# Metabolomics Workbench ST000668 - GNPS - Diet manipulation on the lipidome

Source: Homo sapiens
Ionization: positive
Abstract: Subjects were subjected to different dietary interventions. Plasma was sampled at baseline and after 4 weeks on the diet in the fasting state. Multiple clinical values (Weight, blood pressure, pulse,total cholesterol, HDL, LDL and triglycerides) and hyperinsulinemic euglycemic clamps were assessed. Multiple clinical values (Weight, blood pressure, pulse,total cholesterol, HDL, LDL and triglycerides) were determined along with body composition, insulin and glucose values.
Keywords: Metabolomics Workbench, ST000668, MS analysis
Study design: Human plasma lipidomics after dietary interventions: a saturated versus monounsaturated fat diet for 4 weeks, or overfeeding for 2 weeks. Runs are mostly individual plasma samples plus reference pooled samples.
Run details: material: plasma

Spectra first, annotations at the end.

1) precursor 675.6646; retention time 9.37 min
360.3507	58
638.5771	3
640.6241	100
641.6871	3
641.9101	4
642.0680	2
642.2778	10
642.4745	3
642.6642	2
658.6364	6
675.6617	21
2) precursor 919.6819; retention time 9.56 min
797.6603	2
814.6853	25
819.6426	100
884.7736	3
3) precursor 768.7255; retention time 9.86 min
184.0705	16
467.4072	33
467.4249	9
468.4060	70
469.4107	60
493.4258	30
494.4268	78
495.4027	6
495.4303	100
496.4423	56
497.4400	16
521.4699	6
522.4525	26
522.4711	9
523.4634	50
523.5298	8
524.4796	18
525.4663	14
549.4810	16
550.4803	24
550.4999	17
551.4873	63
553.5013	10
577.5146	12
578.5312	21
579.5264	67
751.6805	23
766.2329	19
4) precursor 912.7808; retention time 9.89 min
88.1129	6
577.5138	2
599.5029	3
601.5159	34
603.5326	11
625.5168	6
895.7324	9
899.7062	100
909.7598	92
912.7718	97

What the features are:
1 (675.6646): No confident match or formula.
2 (919.6819): Unknown.
3 (768.7255): Unknown.
4 (912.7808): Not annotated.
